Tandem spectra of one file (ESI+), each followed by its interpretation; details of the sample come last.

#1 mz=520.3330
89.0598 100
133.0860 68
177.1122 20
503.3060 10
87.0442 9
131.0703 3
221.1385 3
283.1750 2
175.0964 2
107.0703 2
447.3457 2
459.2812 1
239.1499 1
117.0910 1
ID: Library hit: undecaethylene glycol; C22H46O12; [M+NH4]+; OCCOCCOCCOCCOCCOCCOCCOCCOCCOCCOCCO. Class: Organooxygen compounds. Observed at 4.2 min.
Assigned peaks: 503.3060 = C22H47O12+ loss of NH3; 221.1385 = C10H21O5+ (piece *CCOCCOCCOCCOCCO); 177.1122 = C8H17O4+ (piece *CCOCCOCCOCCO); 175.0964 = C8H15O4+; 133.0860 = C6H13O3+ (piece *CCOCCOCCO); 131.0703 = C6H11O3+; 89.0598 = C4H9O2+ (piece *CCOCCO); 87.0442 = C4H7O2+

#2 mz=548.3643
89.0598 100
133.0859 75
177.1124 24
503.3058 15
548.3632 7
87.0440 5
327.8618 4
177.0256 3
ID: Ion C24H54NO12+, likely [M+NH4]+ of C24H50O12; structure open. Likely class: Organooxygen compounds. Confidence 0.94. Observed at 4.3 min.
Structure candidates for C24H50O12 [M+NH4]+, most likely first: CCOCCOCCOCCOCCOCCOCCOCCOCCOCCOCCOCCO (in silico) 13%; none of these 87%
Assigned peaks: 548.3632 = precursor; 503.3058 = C22H47O12+ loss of C2H7N; 177.1124 = C8H17O4+; 133.0859 = C6H13O3+; 89.0598 = C4H9O2+; 87.0440 = C4H7O2+

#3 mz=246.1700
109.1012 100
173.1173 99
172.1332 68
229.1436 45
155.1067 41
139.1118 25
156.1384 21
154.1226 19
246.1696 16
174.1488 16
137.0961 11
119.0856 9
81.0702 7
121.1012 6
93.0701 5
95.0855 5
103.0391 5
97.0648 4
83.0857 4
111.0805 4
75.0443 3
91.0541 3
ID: The ion is C12H24NO4+. Confidence 1.00. Observed at 4.3 min.
Assigned peaks: 246.1696 = precursor; 229.1436 = C12H21O4+ loss of NH3; 174.1488 = C9H20NO2+ loss of C3H4O2; 173.1173 = C9H17O3+ loss of C3H7NO; 172.1332 = C9H18NO2+ loss of C3H6O2; 156.1384 = C9H18NO+ loss of C3H6O3; 155.1067 = C9H15O2+ loss of C3H9NO2; 154.1226 = C9H16NO+ loss of C3H8O3; 139.1118 = C9H15O+; 137.0961 = C9H13O+; 121.1012 = C9H13+; 119.0856 = C9H11+; 109.1012 = C8H13+; 103.0391 = C4H7O3+; 95.0855 = C7H11+; 93.0701 = C7H9+; 81.0702 = C6H9+

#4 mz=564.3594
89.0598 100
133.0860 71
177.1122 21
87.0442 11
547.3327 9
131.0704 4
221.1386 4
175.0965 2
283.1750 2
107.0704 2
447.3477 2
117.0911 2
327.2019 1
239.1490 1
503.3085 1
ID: dodecaethylene glycol, C24H50O13, [M+NH4]+, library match (level 2). SMILES OCCOCCOCCOCCOCCOCCOCCOCCOCCOCCOCCOCCO. (Organooxygen compounds). Observed at 4.4 min.
Assigned peaks: 547.3327 = C24H51O13+ loss of NH3; 221.1386 = C10H21O5+ (piece *CCOCCOCCOCCOCCO); 177.1122 = C8H17O4+ (piece *CCOCCOCCOCCO); 175.0965 = C8H15O4+; 133.0860 = C6H13O3+ (piece *CCOCCOCCO); 131.0704 = C6H11O3+; 117.0911 = C6H13O2+; 89.0598 = C4H9O2+ (piece *CCOCCO); 87.0442 = C4H7O2+

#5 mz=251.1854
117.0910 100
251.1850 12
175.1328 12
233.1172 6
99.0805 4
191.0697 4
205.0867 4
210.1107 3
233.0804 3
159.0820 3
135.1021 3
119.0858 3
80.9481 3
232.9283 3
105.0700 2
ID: Ion C12H27O5+, likely [M+H]+ of C12H26O5; structure open. Likely class: Organooxygen compounds. Confidence 0.97. Observed at 4.5 min.
Structure candidates for C12H26O5 [M+H]+, most likely first: CC(O)COCC(C)OC(C)COCC(C)O 29%; Tetrapropylene glycol, CC(O)COC(C)COC(C)COC(C)CO 18%; CC(O)COC(C)COCC(C)OCC(C)O 17%; 1-[2-[2-(2-hydroxypropoxy)propoxy]propoxy]propan-2-ol, CC(O)COCC(C)OCC(C)OCC(C)O 9%; 3-[3-[3-(3-hydroxypropoxy)propoxy]propoxy]propan-1-ol, OCCCOCCCOCCCOCCCO 9%; none of these 18%
Assigned peaks: 251.1850 = precursor; 175.1328 = C9H19O3+ loss of C3H8O2; 117.0910 = C6H13O2+

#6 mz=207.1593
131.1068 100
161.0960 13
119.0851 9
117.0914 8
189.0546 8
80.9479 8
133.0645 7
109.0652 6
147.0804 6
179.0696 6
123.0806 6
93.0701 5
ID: Ion C10H23O4+, likely [M+H]+ of C10H22O4; structure open. Likely class: Organooxygen compounds. Confidence 0.94. Observed at 4.5 min.
Structure candidates for C10H22O4 [M+H]+, most likely first: COCC(C)OCC(C)OCC(C)O 16%; 3-[3-(3-methoxypropoxy)propoxy]propan-1-ol, COCCCOCCCOCCCO 4%; none of these 80%
Assigned peaks: 131.1068 = C7H15O2+ loss of C3H8O2; 123.0806 = C8H11O+ loss of C2H12O3; 119.0851 = C9H11+ loss of CH12O4; 117.0914 = C6H13O2+ loss of C4H10O2; 109.0652 = C7H9O+ loss of C3H14O3; 93.0701 = C7H9+

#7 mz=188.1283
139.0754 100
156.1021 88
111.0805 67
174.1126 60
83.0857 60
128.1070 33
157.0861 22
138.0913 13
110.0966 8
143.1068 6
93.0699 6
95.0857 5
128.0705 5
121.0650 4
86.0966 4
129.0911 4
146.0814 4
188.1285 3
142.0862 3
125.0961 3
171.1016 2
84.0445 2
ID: Ion C9H18NO3+, likely [M+H]+ of C9H17NO3; structure open. Likely class: Fatty Acyls. Confidence 0.93. Observed at 4.6 min.
Structure candidates for C9H17NO3 [M+H]+, most likely first: methyl 8-amino-8-oxooctanoate, COC(=O)CCCCCCC(N)=O 35%; 9-amino-9-oxononanoic acid, NC(=O)CCCCCCCC(=O)O 4%; none of these 61%
Assigned peaks: 188.1285 = precursor; 174.1126 = C8H16NO3+ loss of CH2; 157.0861 = C8H13O3+ loss of CH5N; 156.1021 = C8H14NO2+ loss of CH4O; 143.1068 = C8H15O2+ loss of CH3NO; 139.0754 = C8H11O2+ loss of CH7NO; 138.0913 = C8H12NO+ loss of CH6O2; 129.0911 = C7H13O2+ loss of C2H5NO; 128.1070 = C7H14NO+ loss of C2H4O2; 128.0705 = C6H10NO2+ loss of C3H8O; 121.0650 = C8H9O+ loss of CH9NO2; 111.0805 = C7H11O+ loss of C2H7NO2; 110.0966 = C7H12N+ loss of C2H6O3; 95.0857 = C7H11+ loss of C2H7NO3; 93.0699 = C7H9+ loss of C2H9NO3; 86.0966 = C5H12N+; 83.0857 = C6H11+

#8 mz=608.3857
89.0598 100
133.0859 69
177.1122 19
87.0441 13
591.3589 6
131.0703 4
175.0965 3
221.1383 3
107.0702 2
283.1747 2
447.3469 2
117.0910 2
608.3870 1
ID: Level 3: C26H54O14 | [M+NH4]+ | HO-PEG13-OH or isomer | OCCOCCOCCOCCOCCOCCOCCOCCOCCOCCOCCOCCOCCO. Observed at 4.6 min.
Assigned peaks: 608.3870 = precursor; 221.1383 = C10H21O5+; 177.1122 = C8H17O4+; 133.0859 = C6H13O3+; 117.0910 = C6H13O2+; 89.0598 = C4H9O2+; 87.0441 = C4H7O2+

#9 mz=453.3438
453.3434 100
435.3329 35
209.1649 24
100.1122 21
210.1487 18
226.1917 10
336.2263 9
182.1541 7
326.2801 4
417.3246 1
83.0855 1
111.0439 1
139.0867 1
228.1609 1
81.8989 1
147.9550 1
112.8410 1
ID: The ion is C24H45N4O4+. Likely class: Lactams. Confidence 1.00. Observed at 4.7 min.
Assigned peaks: 453.3434 = precursor; 435.3329 = C24H43N4O3+ loss of H2O; 326.2801 = C18H36N3O2+; 226.1917 = C12H24N3O+; 210.1487 = C12H20NO2+; 209.1649 = C12H21N2O+; 182.1541 = C11H20NO+; 100.1122 = C6H14N+

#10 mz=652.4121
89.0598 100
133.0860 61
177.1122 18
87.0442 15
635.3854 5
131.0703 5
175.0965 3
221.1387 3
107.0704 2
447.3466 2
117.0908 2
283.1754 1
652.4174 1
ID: Formula C28H58O15, ion [M+NH4]+. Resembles HO-PEG14-OH (OCCOCCOCCOCCOCCOCCOCCOCCOCCOCCOCCOCCOCCOCCO) but not peak for peak; possibly an isomer. Observed at 4.7 min.
Assigned peaks: 652.4174 = precursor; 635.3854 = C28H59O15+ loss of NH3; 221.1387 = C10H21O5+; 177.1122 = C8H17O4+; 175.0965 = C8H15O4+; 133.0860 = C6H13O3+; 131.0703 = C6H11O3+; 117.0908 = C6H13O2+; 89.0598 = C4H9O2+; 87.0442 = C4H7O2+

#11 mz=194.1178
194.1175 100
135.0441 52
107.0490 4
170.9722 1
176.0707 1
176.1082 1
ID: The ion is C11H16NO2+. Confidence 0.99. Observed at 5.2 min.
Assigned peaks: 194.1175 = precursor; 135.0441 = C8H7O2+ loss of C3H9N; 107.0490 = C7H7O+ loss of C4H9NO

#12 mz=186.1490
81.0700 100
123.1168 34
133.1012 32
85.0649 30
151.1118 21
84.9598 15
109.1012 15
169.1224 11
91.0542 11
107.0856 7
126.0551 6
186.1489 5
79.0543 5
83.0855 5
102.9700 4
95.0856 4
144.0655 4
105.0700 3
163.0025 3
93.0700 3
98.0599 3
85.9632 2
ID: The ion is C10H20NO2+. Confidence 1.00. Observed at 5.3 min.
Assigned peaks: 186.1489 = precursor; 169.1224 = C10H17O2+ loss of NH3; 151.1118 = C10H15O+ loss of H2O + NH3; 133.1012 = C10H13+ loss of 2 H2O + NH3; 123.1168 = C9H15+ loss of CH5NO2; 109.1012 = C8H13+ loss of C2H7NO2; 107.0856 = C8H11+ loss of C2H9NO2; 95.0856 = C7H11+ loss of C3H9NO2; 91.0542 = C7H7+ loss of C3H13NO2; 85.0649 = C5H9O+; 83.0855 = C6H11+; 81.0700 = C6H9+; 79.0543 = C6H7+

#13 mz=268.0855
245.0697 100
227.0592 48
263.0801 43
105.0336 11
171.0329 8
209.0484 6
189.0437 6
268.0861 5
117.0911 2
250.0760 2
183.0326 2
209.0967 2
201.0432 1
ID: No annotation. Observed at 5.3 min.

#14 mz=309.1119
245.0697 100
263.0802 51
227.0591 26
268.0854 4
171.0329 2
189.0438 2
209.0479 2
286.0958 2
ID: Unassigned. Observed at 5.3 min.

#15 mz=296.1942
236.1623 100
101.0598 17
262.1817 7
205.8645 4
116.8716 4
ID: No confident match or formula. Observed at 5.3 min.

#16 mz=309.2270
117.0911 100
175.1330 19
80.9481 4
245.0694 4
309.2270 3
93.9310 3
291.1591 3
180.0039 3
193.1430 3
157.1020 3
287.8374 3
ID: Ion C15H33O6+, likely [M+H]+ of C15H32O6; structure open. Likely class: Organooxygen compounds. Confidence 0.96. Observed at 5.4 min.
Structure candidates for C15H32O6 [M+H]+, most likely first: PPG (5), CC(O)COC(C)COC(C)COC(C)COC(C)CO 20%; OCCCOCCCOCCCOCCCOCCCO 10%; CC(O)COCC(C)OC(C)COCC(C)OC(C)CO 8%; CC(O)COC(C)COCC(C)OCC(C)OCC(C)O 5%; CC(O)COCC(C)OCC(C)OCC(C)OCC(C)O (in silico) 3%; none of these 54%
Assigned peaks: 309.2270 = precursor; 175.1330 = C9H19O3+; 117.0911 = C6H13O2+

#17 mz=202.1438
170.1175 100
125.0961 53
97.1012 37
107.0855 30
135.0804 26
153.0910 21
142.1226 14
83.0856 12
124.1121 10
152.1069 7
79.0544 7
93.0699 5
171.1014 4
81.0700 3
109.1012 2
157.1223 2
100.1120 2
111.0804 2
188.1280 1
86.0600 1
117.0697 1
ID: The ion is C10H20NO3+. Likely class: Fatty Acyls. Confidence 1.00. Observed at 5.5 min.
Assigned peaks: 170.1175 = C9H16NO2+ loss of CH4O; 153.0910 = C9H13O2+ loss of CH7NO; 152.1069 = C9H14NO+ loss of CH6O2; 142.1226 = C8H16NO+ loss of C2H4O2; 135.0804 = C9H11O+ loss of CH9NO2; 125.0961 = C8H13O+ loss of C2H7NO2; 124.1121 = C8H14N+ loss of C2H6O3; 107.0855 = C8H11+ loss of C2H9NO3; 97.1012 = C7H13+; 93.0699 = C7H9+; 83.0856 = C6H11+; 79.0544 = C6H7+

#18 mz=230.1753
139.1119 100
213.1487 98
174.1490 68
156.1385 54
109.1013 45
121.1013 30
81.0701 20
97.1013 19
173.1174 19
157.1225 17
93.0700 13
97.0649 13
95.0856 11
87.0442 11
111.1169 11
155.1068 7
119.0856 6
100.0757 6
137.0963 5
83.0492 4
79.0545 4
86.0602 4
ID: The ion is C12H24NO3+. Confidence 0.99. Observed at 5.7 min.
Assigned peaks: 213.1487 = C12H21O3+ loss of NH3; 174.1490 = C9H20NO2+ loss of C3H4O; 173.1174 = C9H17O3+ loss of C3H7N; 157.1225 = C9H17O2+ loss of C3H7NO; 156.1385 = C9H18NO+ loss of C3H6O2; 155.1068 = C9H15O2+ loss of C3H9NO; 139.1119 = C9H15O+ loss of C3H9NO2; 137.0963 = C9H13O+ loss of C3H11NO2; 121.1013 = C9H13+; 119.0856 = C9H11+; 111.1169 = C8H15+; 109.1013 = C8H13+; 100.0757 = C5H10NO+; 97.1013 = C7H13+; 97.0649 = C6H9O+; 95.0856 = C7H11+; 93.0700 = C7H9+; 87.0442 = C4H7O2+; 83.0492 = C5H7O+; 81.0701 = C6H9+; 79.0545 = C6H7+

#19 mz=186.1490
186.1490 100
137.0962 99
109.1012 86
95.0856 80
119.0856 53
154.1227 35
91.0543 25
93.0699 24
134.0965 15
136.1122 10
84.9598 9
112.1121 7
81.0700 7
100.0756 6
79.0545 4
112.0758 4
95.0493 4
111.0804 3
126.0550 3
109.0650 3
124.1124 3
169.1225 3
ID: The ion is C10H20NO2+. Confidence 1.00. Observed at 5.8 min.
Assigned peaks: 186.1490 = precursor; 154.1227 = C9H16NO+ loss of CH4O; 137.0962 = C9H13O+ loss of CH7NO; 136.1122 = C9H14N+ loss of CH6O2; 134.0965 = C9H12N+ loss of CH8O2; 119.0856 = C9H11+ loss of CH9NO2; 112.1121 = C7H14N+ loss of C3H6O2; 109.1012 = C8H13+ loss of C2H7NO2; 100.0756 = C5H10NO+ loss of C5H10O; 95.0856 = C7H11+ loss of C3H9NO2; 93.0699 = C7H9+ loss of C3H11NO2; 91.0543 = C7H7+ loss of C3H13NO2; 81.0700 = C6H9+

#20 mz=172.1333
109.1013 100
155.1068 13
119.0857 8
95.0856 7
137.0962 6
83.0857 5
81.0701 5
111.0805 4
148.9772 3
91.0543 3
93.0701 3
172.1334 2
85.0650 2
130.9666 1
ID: Ion C9H18NO2+, likely [M+NH4]+ of C9H14O2; structure open. Confidence 0.83. Observed at 5.8 min.
Assigned peaks: 172.1334 = precursor; 155.1068 = C9H15O2+ loss of NH3; 137.0962 = C9H13O+ loss of H2O + NH3; 119.0857 = C9H11+ loss of 2 H2O + NH3; 109.1013 = C8H13+ loss of CH5NO2; 95.0856 = C7H11+ loss of C2H7NO2; 83.0857 = C6H11+ loss of C3H7NO2; 81.0701 = C6H9+ loss of C3H9NO2

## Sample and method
Source given for the study: environmental samples
MS platform: Q Exactive
Study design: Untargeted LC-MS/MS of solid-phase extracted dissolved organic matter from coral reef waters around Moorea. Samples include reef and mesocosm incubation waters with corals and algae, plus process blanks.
Setting: coral reef, Moorea
Material: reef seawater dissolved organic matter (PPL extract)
Extract: solid-phase extraction (PPL)
Data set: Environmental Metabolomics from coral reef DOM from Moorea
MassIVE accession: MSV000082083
